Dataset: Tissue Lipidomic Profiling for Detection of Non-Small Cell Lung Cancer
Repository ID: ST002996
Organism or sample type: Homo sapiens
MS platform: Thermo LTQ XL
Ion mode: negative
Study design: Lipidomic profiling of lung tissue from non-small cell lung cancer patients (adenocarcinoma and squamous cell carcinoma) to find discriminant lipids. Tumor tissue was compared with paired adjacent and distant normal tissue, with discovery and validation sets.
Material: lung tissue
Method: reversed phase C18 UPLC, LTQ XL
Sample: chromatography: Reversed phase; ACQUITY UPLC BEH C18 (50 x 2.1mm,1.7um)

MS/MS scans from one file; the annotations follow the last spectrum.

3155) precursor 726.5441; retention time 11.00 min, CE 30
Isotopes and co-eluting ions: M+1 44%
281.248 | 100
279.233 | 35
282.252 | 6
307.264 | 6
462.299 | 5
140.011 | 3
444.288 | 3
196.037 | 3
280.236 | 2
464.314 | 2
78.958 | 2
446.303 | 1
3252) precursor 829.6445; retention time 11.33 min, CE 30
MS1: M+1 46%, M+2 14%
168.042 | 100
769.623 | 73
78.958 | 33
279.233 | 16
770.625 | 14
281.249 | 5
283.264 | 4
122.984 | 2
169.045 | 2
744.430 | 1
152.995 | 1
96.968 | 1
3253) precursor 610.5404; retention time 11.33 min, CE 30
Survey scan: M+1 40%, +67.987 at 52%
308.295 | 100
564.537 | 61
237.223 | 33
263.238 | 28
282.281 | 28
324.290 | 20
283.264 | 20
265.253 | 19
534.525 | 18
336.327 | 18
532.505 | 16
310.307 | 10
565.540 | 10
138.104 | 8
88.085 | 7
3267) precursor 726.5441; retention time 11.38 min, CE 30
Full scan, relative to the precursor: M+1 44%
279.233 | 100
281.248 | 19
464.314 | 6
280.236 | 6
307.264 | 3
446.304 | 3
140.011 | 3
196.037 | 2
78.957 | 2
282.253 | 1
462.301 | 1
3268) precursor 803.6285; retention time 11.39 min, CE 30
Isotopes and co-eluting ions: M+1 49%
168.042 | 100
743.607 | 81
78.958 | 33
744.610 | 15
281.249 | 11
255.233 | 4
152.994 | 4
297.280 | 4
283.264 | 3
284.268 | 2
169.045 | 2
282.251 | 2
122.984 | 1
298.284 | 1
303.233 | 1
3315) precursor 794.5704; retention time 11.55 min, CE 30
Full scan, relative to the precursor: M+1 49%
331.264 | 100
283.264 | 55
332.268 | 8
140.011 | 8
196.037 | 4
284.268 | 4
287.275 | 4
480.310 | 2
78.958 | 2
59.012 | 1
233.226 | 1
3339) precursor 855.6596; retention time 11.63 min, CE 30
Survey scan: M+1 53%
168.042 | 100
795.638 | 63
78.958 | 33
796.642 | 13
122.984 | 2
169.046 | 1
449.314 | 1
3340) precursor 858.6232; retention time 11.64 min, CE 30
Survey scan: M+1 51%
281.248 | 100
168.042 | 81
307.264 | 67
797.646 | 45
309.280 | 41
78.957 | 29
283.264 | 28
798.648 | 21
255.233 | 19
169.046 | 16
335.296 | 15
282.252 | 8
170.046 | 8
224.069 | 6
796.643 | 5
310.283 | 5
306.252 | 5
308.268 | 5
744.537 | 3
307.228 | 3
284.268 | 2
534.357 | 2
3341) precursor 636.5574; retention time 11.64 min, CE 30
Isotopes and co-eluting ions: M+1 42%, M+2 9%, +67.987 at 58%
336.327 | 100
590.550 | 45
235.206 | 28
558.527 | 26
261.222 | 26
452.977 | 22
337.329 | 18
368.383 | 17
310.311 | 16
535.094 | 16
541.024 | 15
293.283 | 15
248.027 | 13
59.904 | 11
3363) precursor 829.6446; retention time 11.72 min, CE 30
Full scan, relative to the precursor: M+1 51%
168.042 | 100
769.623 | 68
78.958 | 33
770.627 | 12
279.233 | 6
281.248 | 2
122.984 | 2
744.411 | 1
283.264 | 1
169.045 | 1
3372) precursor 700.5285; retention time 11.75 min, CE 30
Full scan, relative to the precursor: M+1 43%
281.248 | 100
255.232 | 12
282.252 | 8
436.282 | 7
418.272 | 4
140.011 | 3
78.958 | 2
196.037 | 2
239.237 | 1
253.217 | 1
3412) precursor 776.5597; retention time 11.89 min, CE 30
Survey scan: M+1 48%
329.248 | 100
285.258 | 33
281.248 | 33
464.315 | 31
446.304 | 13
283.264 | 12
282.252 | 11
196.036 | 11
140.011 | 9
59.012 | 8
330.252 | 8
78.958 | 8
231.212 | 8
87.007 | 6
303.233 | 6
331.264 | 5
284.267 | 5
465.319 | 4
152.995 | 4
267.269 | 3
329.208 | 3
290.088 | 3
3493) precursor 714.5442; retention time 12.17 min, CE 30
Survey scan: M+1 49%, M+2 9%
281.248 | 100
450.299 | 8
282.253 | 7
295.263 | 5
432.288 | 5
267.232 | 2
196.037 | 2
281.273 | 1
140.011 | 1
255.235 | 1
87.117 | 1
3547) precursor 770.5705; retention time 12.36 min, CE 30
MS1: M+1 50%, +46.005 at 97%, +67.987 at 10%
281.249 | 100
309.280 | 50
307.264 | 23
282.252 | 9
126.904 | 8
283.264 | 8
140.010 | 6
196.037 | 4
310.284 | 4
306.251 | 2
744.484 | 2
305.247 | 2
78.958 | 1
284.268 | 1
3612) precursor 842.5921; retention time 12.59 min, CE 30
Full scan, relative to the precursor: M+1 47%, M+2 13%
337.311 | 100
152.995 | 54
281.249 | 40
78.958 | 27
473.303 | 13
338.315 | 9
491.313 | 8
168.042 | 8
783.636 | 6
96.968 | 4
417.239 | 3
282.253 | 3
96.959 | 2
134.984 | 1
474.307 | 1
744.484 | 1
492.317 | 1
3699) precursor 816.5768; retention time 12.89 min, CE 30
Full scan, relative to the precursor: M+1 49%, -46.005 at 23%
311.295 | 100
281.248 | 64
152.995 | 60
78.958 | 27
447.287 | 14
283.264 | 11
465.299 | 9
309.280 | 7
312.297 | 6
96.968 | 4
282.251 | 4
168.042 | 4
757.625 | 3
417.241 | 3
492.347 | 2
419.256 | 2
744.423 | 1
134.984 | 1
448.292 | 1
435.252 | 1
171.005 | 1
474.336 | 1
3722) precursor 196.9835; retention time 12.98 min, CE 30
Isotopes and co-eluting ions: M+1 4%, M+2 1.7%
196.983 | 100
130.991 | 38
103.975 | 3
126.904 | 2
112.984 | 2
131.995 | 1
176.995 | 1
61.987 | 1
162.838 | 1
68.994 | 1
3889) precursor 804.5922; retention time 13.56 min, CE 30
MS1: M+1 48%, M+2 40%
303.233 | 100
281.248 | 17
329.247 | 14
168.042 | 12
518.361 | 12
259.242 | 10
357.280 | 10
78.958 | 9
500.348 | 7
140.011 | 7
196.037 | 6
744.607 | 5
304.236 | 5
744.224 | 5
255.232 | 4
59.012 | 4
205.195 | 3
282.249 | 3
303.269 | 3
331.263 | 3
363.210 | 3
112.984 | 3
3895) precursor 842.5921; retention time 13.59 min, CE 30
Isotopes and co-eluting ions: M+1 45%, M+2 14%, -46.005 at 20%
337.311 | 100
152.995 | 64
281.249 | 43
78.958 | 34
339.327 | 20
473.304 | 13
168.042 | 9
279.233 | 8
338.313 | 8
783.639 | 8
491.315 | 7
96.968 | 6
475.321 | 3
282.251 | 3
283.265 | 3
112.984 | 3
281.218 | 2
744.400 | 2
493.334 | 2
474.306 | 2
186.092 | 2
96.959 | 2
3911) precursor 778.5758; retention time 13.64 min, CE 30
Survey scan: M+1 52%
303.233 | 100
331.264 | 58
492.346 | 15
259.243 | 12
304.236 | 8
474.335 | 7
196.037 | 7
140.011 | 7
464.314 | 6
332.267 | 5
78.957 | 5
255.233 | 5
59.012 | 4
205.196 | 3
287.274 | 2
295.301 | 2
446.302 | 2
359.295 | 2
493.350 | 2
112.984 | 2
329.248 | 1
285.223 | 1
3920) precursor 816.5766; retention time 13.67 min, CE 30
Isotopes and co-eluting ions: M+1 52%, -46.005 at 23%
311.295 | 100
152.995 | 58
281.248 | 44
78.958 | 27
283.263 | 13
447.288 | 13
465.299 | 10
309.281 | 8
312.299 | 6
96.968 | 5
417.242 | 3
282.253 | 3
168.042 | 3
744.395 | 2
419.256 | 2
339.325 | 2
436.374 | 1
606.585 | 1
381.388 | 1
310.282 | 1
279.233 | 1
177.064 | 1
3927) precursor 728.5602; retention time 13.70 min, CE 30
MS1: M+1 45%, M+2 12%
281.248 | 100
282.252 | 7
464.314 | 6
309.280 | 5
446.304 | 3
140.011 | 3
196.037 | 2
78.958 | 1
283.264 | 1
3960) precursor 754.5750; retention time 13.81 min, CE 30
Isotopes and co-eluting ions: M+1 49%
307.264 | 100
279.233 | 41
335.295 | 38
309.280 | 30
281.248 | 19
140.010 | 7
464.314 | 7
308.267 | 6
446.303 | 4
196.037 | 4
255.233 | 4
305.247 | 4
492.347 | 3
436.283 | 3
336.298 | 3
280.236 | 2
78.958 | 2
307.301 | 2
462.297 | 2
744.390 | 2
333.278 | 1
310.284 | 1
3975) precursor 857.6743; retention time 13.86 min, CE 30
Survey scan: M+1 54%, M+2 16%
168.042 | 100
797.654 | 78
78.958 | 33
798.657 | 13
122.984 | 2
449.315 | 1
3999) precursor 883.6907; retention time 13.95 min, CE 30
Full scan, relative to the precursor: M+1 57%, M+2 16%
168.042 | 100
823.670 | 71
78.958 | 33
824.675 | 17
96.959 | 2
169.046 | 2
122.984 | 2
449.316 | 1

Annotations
3155 (726.5441): Ion C41H77NO7P-, likely [M-H]- of C41H78NO7P; structure open. Likely class: Glycerophospholipids. Confidence 0.97.
Annotated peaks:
- 279.233 C18H31O2-
- 281.248 C18H33O2-
- 307.264 C20H35O2-
- 462.299 C23H45NO6P-
3252 (829.6445): sphingomyelin; SM 40:2;O2; C45H89N2O6P; [M+HCOO]-. Sum composition; the individual chains are not resolved.
Annotated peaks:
- 168.042 C4H11NO4P-
- 279.233 C18H31O2-
- 281.249 C18H33O2-
- 283.264 C18H35O2-
- 769.623 C44H86N2O6P- (C2H4O2 lost)
3253 (610.5404): Ion formula C37H72NO5-; adduct and structure open. Likely class: Sphingolipids. Confidence 1.00.
Annotated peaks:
- 237.223 C16H29O-
- 263.238 C18H31O-
- 265.253 C18H33O-
- 282.281 C18H36NO-
- 283.264 C18H35O2-
- 308.295 C20H38NO-
- 324.290 C20H38NO2-
- 336.327 C22H42NO-
- 534.525 C35H68NO2- (C2H4O3 lost)
- 564.537 C36H70NO3- (CH2O2 lost)
3267 (726.5441): Ion C41H77NO7P-, likely [M-H]- of C41H78NO7P; structure open. Likely class: Glycerophospholipids.
Annotated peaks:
- 279.233 C18H31O2-
- 281.248 C18H33O2-
- 464.314 C23H47NO6P-
3268 (803.6285): Fragments are those of a sphingomyelin. Mass fits SM 38:1;O2, C43H87N2O6P, as [M+HCOO]-.
Annotated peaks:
- 168.042 C4H11NO4P-
- 255.233 C16H31O2-
- 281.249 C18H33O2-
- 743.607 C42H84N2O6P- (C2H4O2 lost)
3315 (794.5704): [M-H]- of PE 18:0_22:4, C45H82NO8P (rule-based lipid annotation).
Annotated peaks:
- 196.037 C5H11NO5P-
- 283.264 C18H35O2-
- 331.264 C22H35O2-
3339 (855.6596): sphingomyelin; SM 42:3;O2; C47H91N2O6P; [M+HCOO]-.
Annotated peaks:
- 168.042 C4H11NO4P-
- 795.638 C46H88N2O6P- (C2H4O2 lost)
3340 (858.6232): Ion C47H89NO10P-, likely [M+HCOO]- of C46H88NO8P; structure open. Likely class: Glycerophospholipids.
Annotated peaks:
- 168.042 C4H11NO4P-
- 224.069 C7H15NO5P-
- 255.233 C16H31O2-
- 281.248 C18H33O2-
- 283.264 C18H35O2-
- 307.264 C20H35O2-
- 309.280 C20H37O2-
- 335.296 C22H39O2-
3341 (636.5574): Ion formula C39H74NO5-; adduct and structure open.
Annotated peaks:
- 235.206 C16H27O-
- 261.222 C18H29O-
- 310.311 C20H40NO-
- 336.327 C22H42NO-
- 590.550 C38H72NO3- (CH2O2 lost)
3363 (829.6446): Lipid: SM 40:2;O2 (C45H89N2O6P, [M+HCOO]-).
Annotated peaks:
- 168.042 C4H11NO4P-
- 279.233 C18H31O2-
- 769.623 C44H86N2O6P- (C2H4O2 lost)
3372 (700.5285): Ion C39H75NO7P-, likely [M-H]- of C39H76NO7P; structure open. Likely class: Glycerophospholipids. Confidence 0.99.
Annotated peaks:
- 255.232 C16H31O2-
- 281.248 C18H33O2-
- 436.282 C21H43NO6P-
3412 (776.5597): Ion C45H79NO7P-, likely [M-H]- of C45H80NO7P; structure open. Likely class: Glycerophospholipids. Confidence 0.94.
Annotated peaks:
- 231.212 C17H27-
- 281.248 C18H33O2-
- 283.264 C18H35O2-
- 285.258 C21H33-
- 303.233 C20H31O2-
- 329.248 C22H33O2-
- 331.264 C22H35O2-
- 446.304 C23H45NO5P-
- 464.315 C23H47NO6P-
3493 (714.5442): Ion C40H77NO7P-, likely [M-H]- of C40H78NO7P; structure open. Likely class: Glycerophospholipids.
Annotated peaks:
- 281.248 C18H33O2-
- 295.263 C19H35O2-
- 432.288 C22H43NO5P-
- 450.299 C22H45NO6P-
3547 (770.5705): Fragments are those of a phosphatidylethanolamine. Mass fits PE 18:1_20:1, C43H82NO8P, as [M-H]-.
Annotated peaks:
- 196.037 C5H11NO5P-
- 281.249 C18H33O2-
- 283.264 C18H35O2-
- 307.264 C20H35O2-
- 309.280 C20H37O2-
3612 (842.5921): Ion C46H85NO10P-, likely [M-H]- of C46H86NO10P; structure open. Likely class: Glycerophospholipids.
Annotated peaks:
- 152.995 C3H6O5P-
- 168.042 C4H11NO4P-
- 281.249 C18H33O2-
- 337.311 C22H41O2-
- 473.303 C25H46O6P-
- 491.313 C25H48O7P-
3699 (816.5768): Ion formula C44H83NO10P-; adduct and structure open. Likely class: Glycerophospholipids. Confidence 0.99.
Annotated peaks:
- 281.248 C18H33O2-
- 283.264 C18H35O2-
- 309.280 C20H37O2-
- 311.295 C20H39O2-
- 447.287 C23H44O6P-
- 465.299 C23H46O7P-
3722 (196.9835): Unassigned.
3889 (804.5922): Ion C47H83NO7P-, likely [M-H]- of C47H84NO7P; structure open. Likely class: Glycerophospholipids.
Annotated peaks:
- 140.011 C2H7NO4P-
- 168.042 C4H11NO4P-
- 196.037 C5H11NO5P-
- 255.232 C16H31O2-
- 259.242 C19H31-
- 281.248 C18H33O2-
- 303.233 C20H31O2-
- 329.247 C22H33O2-
- 357.280 C24H37O2-
- 518.361 C27H53NO6P-
3895 (842.5921): Ion formula C46H85NO10P-; adduct and structure open. Likely class: Glycerophospholipids.
Annotated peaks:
- 152.995 C3H6O5P-
- 168.042 C4H11NO4P-
- 279.233 C18H31O2-
- 281.249 C18H33O2-
- 337.311 C22H41O2-
- 339.327 C22H43O2-
- 473.304 C25H46O6P-
- 491.315 C25H48O7P-
3911 (778.5758): Ion C45H81NO7P-, likely [M-H]- of C45H82NO7P; structure open. Likely class: Glycerophospholipids.
Annotated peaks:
- 196.037 C5H11NO5P-
- 255.233 C16H31O2-
- 259.243 C19H31-
- 303.233 C20H31O2-
- 331.264 C22H35O2-
- 464.314 C23H47NO6P-
- 474.335 C25H49NO5P-
- 492.346 C25H51NO6P-
3920 (816.5766): Ion formula C44H83NO10P-; adduct and structure open. Likely class: Glycerophospholipids. Confidence 0.99.
Annotated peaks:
- 152.995 C3H6O5P-
- 281.248 C18H33O2-
- 283.263 C18H35O2-
- 309.281 C20H37O2-
- 311.295 C20H39O2-
- 465.299 C23H46O7P-
3927 (728.5602): Ion C41H79NO7P-, likely [M-H]- of C41H80NO7P; structure open. Likely class: Glycerophospholipids.
Annotated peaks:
- 281.248 C18H33O2-
- 309.280 C20H37O2-
- 464.314 C23H47NO6P-
3960 (754.5750): Ion C43H81NO7P-, likely [M-H]- of C43H82NO7P; structure open. Likely class: Glycerophospholipids.
Annotated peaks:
- 196.037 C5H11NO5P-
- 279.233 C18H31O2-
- 281.248 C18H33O2-
- 307.264 C20H35O2-
- 309.280 C20H37O2-
- 335.295 C22H39O2-
- 446.303 C23H45NO5P-
- 464.314 C23H47NO6P-
3975 (857.6743): Fragments are those of a sphingomyelin. Mass fits SM 42:2;O2, C47H93N2O6P, as [M+HCOO]-.
Annotated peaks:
- 168.042 C4H11NO4P-
- 797.654 C46H90N2O6P- (C2H4O2 lost)
3999 (883.6907): SM 44:3;O2, C49H95N2O6P, [M+HCOO]-; sphingomyelin by its class-specific fragments. Sum composition; the individual chains are not resolved.
Annotated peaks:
- 168.042 C4H11NO4P-
- 823.670 C48H92N2O6P- (C2H4O2 lost)
